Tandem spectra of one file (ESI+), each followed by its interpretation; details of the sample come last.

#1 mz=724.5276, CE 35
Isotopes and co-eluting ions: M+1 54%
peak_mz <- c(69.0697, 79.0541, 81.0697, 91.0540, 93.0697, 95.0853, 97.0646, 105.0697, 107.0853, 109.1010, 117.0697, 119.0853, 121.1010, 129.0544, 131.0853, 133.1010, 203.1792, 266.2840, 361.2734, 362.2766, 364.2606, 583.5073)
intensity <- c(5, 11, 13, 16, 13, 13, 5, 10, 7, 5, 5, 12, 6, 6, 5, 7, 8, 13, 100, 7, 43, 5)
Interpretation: Lipid PE O-36:5 (C41H74NO7P, [M+H]+); chains and positions are not fixed. RT = 319 s.
Peak assignments: 69.0697 C5H9+; 79.0541 C6H7+; 81.0697 C6H9+; 91.0540 C7H7+; 93.0697 C7H9+; 95.0853 C7H11+; 97.0646 C6H9O+; 105.0697 C8H9+; 107.0853 C8H11+; 109.1010 C8H13+; 117.0697 C9H9+; 119.0853 C9H11+; 121.1010 C9H13+; 129.0544 C6H9O3+; 131.0853 C10H11+; 133.1010 C10H13+; 203.1792 C15H23+; 266.2840 C18H36N+; 361.2734 C23H37O3+; 364.2606 C18H39NO4P+; 583.5073 C39H67O3+

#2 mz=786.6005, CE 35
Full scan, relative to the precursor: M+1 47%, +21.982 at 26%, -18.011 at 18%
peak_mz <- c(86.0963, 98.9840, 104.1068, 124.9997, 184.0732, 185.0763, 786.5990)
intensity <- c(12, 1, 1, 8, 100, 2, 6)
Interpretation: [M+H]+ of PC 36:2, C44H84NO8P (rule-based lipid annotation). RT = 320 s.
Peak assignments: 86.0963 C5H12N+; 124.9997 C2H6O4P+; 184.0732 C5H15NO4P+; 786.5990 precursor

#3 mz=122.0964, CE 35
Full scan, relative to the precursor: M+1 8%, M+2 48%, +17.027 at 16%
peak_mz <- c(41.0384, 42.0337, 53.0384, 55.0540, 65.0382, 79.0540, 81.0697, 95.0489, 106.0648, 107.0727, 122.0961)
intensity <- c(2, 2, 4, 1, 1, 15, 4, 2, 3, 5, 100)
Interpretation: Likely formula C8H11N ([M+H]+, ion C8H12N+). Likely class: Pyridines and derivatives. RT = 320 s.
Structure candidates for C8H11N [M+H]+, most likely first: 2,4,6-Trimethylpyridine, Cc1cc(C)nc(C)c1: 0.47; 2,3,6-trimethylpyridine, Cc1ccc(C)c(C)n1: 0.15; other: 0.38
Peak assignments: 41.0384 C3H5+; 42.0337 C2H4N+; 53.0384 C4H5+; 65.0382 C5H5+; 79.0540 C6H7+; 81.0697 C6H9+; 106.0648 C7H8N+; 107.0727 C7H9N+•; 122.0961 precursor

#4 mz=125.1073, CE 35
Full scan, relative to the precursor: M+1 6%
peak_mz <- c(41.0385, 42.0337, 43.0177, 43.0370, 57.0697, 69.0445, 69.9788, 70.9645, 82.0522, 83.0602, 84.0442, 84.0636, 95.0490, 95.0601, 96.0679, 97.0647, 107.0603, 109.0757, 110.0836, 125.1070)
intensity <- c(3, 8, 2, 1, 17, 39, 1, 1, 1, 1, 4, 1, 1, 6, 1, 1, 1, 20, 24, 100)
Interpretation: Composition C7H13N2+; not identified further. Likely class: Azoles. RT = 320 s.
Peak assignments: 41.0385 C3H5+; 42.0337 C2H4N+; 57.0697 C4H9+; 69.0445 C3H5N2+; 95.0601 C5H7N2+; 109.0757 C6H9N2+; 125.1070 precursor

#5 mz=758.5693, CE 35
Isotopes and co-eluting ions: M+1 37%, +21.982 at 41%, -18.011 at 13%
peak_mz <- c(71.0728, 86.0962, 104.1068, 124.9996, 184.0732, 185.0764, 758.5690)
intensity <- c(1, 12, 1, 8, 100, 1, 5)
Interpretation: Lipid: PC 34:2 (C42H80NO8P, [M+H]+). Sum composition; the individual chains are not resolved. RT = 321 s.
Peak assignments: 86.0962 C5H12N+; 124.9996 C2H6O4P+; 184.0732 C5H15NO4P+; 758.5690 precursor

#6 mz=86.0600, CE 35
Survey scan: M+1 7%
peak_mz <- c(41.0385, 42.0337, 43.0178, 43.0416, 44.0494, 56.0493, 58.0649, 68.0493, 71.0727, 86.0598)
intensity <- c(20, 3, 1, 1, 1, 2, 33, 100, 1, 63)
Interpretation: Composition C4H8NO+; not identified further. RT = 321 s.
Peak assignments: 41.0385 C3H5+; 58.0649 C3H8N+; 68.0493 C4H6N+; 86.0598 precursor

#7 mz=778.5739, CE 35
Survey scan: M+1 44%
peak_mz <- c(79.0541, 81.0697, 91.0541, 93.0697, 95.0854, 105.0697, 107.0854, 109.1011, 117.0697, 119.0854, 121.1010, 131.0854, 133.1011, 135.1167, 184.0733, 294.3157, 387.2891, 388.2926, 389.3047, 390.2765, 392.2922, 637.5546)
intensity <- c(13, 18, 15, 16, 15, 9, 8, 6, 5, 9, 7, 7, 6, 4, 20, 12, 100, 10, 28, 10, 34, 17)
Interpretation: Composition C45H81NO7P+; not identified further. Likely class: Glycerophospholipids. RT = 321 s.
Peak assignments: 79.0541 C6H7+; 81.0697 C6H9+; 91.0541 C7H7+; 93.0697 C7H9+; 95.0854 C7H11+; 105.0697 C8H9+; 107.0854 C8H11+; 109.1011 C8H13+; 117.0697 C9H9+; 119.0854 C9H11+; 121.1010 C9H13+; 131.0854 C10H11+; 133.1011 C10H13+; 135.1167 C10H15+; 184.0733 C5H15NO4P+; 294.3157 C20H40N+; 387.2891 C25H39O3+; 389.3047 C25H41O3+; 390.2765 C20H41NO4P+; 392.2922 C20H43NO4P+; 637.5546 C43H73O3+

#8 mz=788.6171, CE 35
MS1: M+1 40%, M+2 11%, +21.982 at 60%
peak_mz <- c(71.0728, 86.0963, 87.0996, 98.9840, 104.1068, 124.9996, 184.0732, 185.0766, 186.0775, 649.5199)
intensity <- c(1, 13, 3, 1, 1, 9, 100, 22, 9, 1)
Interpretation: [M+H]+ of PC 36:1, C44H86NO8P (rule-based lipid annotation). RT = 322 s.
Peak assignments: 86.0963 C5H12N+; 124.9996 C2H6O4P+; 184.0732 C5H15NO4P+

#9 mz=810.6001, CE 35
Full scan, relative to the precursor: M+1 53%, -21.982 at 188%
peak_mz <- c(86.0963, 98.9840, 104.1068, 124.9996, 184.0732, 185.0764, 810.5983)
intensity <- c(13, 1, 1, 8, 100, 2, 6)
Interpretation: Likely formula C46H84NO8P ([M+H]+, ion C46H85NO8P+). Likely class: Glycerophospholipids. RT = 322 s.
Peak assignments: 86.0963 C5H12N+; 124.9996 C2H6O4P+; 184.0732 C5H15NO4P+; 810.5983 precursor

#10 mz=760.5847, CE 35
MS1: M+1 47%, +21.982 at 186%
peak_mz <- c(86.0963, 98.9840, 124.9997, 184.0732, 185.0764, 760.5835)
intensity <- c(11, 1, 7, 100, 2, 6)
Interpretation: PC 34:1, C42H82NO8P, [M+H]+; phosphatidylcholine by its class-specific fragments. Sum composition; the individual chains are not resolved. RT = 322 s.
Peak assignments: 86.0963 C5H12N+; 124.9997 C2H6O4P+; 184.0732 C5H15NO4P+; 760.5835 precursor

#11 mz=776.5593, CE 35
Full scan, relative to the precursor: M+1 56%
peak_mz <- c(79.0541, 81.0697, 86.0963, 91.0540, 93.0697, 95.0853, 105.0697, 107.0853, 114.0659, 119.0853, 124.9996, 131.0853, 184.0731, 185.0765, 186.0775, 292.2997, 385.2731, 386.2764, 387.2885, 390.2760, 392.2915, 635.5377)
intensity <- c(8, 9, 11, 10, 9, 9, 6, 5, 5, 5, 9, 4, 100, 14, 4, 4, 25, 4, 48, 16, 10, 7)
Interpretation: Composition C45H79NO7P+; not identified further. Likely class: Glycerophospholipids. RT = 322 s.
Peak assignments: 79.0541 C6H7+; 81.0697 C6H9+; 86.0963 C5H12N+; 91.0540 C7H7+; 93.0697 C7H9+; 95.0853 C7H11+; 105.0697 C8H9+; 107.0853 C8H11+; 119.0853 C9H11+; 124.9996 C2H6O4P+; 184.0731 C5H15NO4P+; 292.2997 C20H38N+; 385.2731 C25H37O3+; 387.2885 C25H39O3+; 390.2760 C20H41NO4P+; 392.2915 C20H43NO4P+; 635.5377 C43H71O3+

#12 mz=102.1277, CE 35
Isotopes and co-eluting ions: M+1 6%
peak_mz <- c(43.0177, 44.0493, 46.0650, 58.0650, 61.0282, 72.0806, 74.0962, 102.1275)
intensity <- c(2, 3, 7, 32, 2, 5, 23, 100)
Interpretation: Composition C6H16N+; not identified further. Likely class: Organonitrogen compounds. RT = 322 s.
Peak assignments: 44.0493 C2H6N+; 46.0650 C2H8N+; 58.0650 C3H8N+; 72.0806 C4H10N+; 74.0962 C4H12N+; 102.1275 precursor

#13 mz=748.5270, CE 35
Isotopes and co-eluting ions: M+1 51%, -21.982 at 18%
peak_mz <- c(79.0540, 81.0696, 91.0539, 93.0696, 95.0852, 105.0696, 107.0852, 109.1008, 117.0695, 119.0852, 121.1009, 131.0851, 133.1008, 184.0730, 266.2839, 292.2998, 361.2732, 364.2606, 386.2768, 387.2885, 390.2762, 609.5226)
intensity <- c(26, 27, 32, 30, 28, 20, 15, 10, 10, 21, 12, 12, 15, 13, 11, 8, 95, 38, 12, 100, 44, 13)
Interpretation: Composition C43H75NO7P+; not identified further. Likely class: Glycerophospholipids. RT = 323 s.
Peak assignments: 79.0540 C6H7+; 81.0696 C6H9+; 91.0539 C7H7+; 93.0696 C7H9+; 95.0852 C7H11+; 105.0696 C8H9+; 107.0852 C8H11+; 109.1008 C8H13+; 117.0695 C9H9+; 119.0852 C9H11+; 121.1009 C9H13+; 131.0851 C10H11+; 133.1008 C10H13+; 184.0730 C5H15NO4P+; 266.2839 C18H36N+; 292.2998 C20H38N+; 361.2732 C23H37O3+; 364.2606 C18H39NO4P+; 387.2885 C25H39O3+; 390.2762 C20H41NO4P+; 609.5226 C41H69O3+

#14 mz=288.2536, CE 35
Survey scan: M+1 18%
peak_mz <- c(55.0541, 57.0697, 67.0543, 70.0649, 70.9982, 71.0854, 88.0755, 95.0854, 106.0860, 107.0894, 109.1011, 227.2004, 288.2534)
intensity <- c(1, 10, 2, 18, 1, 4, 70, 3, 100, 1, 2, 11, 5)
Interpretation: Putatively Lauryl diethanolamide (C16H33NO3, [M+H]+): C(O)CN(CCO)C(=O)CCCCCCCCCCC Chain, branch and double-bond positions are not determined. Belongs to Fatty Acyls. RT = 323 s.
Peak assignments: 55.0541 C4H7+; 57.0697 C4H9+; 67.0543 C5H7+; 70.0649 C4H8N+; 71.0854 C5H11+; 88.0755 C4H10NO+; 95.0854 C7H11+; 106.0860 C4H12NO2+; 109.1011 C8H13+; 227.2004 C14H27O2+; 288.2534 precursor

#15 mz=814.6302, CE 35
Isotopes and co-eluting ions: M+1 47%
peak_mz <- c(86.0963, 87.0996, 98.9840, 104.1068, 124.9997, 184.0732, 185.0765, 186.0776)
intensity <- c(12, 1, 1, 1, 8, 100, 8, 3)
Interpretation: Level 3: PC 38:2 | C46H88NO8P | [M+H]+. Only the total of carbons and double bonds is known. RT = 323 s.
Peak assignments: 86.0963 C5H12N+; 124.9997 C2H6O4P+; 184.0732 C5H15NO4P+

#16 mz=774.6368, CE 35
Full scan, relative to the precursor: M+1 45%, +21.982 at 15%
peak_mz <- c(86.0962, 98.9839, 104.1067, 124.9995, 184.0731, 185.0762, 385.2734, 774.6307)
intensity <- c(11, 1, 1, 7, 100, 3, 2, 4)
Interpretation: Level 3: PC O-36:1 | C44H88NO7P | [M+H]+. RT = 323 s.
Peak assignments: 86.0962 C5H12N+; 124.9995 C2H6O4P+; 184.0731 C5H15NO4P+; 774.6307 precursor

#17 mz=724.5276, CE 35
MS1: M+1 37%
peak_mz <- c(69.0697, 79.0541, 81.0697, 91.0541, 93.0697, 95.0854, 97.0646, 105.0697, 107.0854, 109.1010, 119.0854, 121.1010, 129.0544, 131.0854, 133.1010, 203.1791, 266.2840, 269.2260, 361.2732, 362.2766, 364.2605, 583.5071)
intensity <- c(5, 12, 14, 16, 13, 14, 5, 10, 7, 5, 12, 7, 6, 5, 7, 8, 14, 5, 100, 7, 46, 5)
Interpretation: Likely formula C41H74NO7P ([M+H]+, ion C41H75NO7P+). Likely class: Glycerophospholipids. RT = 324 s.
Peak assignments: 69.0697 C5H9+; 79.0541 C6H7+; 81.0697 C6H9+; 91.0541 C7H7+; 93.0697 C7H9+; 95.0854 C7H11+; 97.0646 C6H9O+; 105.0697 C8H9+; 107.0854 C8H11+; 109.1010 C8H13+; 119.0854 C9H11+; 121.1010 C9H13+; 129.0544 C6H9O3+; 131.0854 C10H11+; 133.1010 C10H13+; 203.1791 C15H23+; 266.2840 C18H36N+; 269.2260 C20H29+; 361.2732 C23H37O3+; 364.2605 C18H39NO4P+; 583.5071 C39H67O3+

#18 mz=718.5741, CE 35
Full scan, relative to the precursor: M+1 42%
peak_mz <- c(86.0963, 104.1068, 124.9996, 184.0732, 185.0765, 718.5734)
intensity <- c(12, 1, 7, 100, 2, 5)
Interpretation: [M+H]+ of PC O-32:1, C40H80NO7P (rule-based lipid annotation). RT = 324 s.
Peak assignments: 86.0963 C5H12N+; 124.9996 C2H6O4P+; 184.0732 C5H15NO4P+; 718.5734 precursor

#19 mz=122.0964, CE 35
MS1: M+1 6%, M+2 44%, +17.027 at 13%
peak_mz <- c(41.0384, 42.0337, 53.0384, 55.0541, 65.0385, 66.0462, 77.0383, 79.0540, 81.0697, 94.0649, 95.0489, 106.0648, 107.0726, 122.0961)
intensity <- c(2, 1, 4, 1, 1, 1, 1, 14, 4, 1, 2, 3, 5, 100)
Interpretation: Composition C8H12N+; not identified further. Likely class: Pyridines and derivatives. RT = 325 s.
Peak assignments: 41.0384 C3H5+; 42.0337 C2H4N+; 53.0384 C4H5+; 55.0541 C4H7+; 65.0385 C5H5+; 77.0383 C6H5+; 79.0540 C6H7+; 81.0697 C6H9+; 94.0649 C6H8N+; 106.0648 C7H8N+; 107.0726 C7H9N+•; 122.0961 precursor

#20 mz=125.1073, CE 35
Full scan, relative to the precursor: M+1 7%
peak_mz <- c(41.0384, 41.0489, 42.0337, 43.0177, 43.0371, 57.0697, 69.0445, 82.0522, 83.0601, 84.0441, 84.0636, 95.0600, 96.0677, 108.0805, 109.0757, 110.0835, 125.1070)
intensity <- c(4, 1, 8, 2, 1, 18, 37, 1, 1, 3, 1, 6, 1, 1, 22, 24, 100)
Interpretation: Composition C7H13N2+; not identified further. Likely class: Azoles. RT = 325 s.
Peak assignments: 41.0384 C3H5+; 42.0337 C2H4N+; 57.0697 C4H9+; 69.0445 C3H5N2+; 95.0600 C5H7N2+; 109.0757 C6H9N2+; 125.1070 precursor

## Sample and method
Source: Homo sapiens
MS platform: Thermo Orbitrap Fusion Lumos Tribrid
Method: HILIC positive mode
Material: CAR-T cells
Treatment: rapamycin (mTOR inhibitor)
Health: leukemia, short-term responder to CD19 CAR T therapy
Run details: outcome: Short term responders
Data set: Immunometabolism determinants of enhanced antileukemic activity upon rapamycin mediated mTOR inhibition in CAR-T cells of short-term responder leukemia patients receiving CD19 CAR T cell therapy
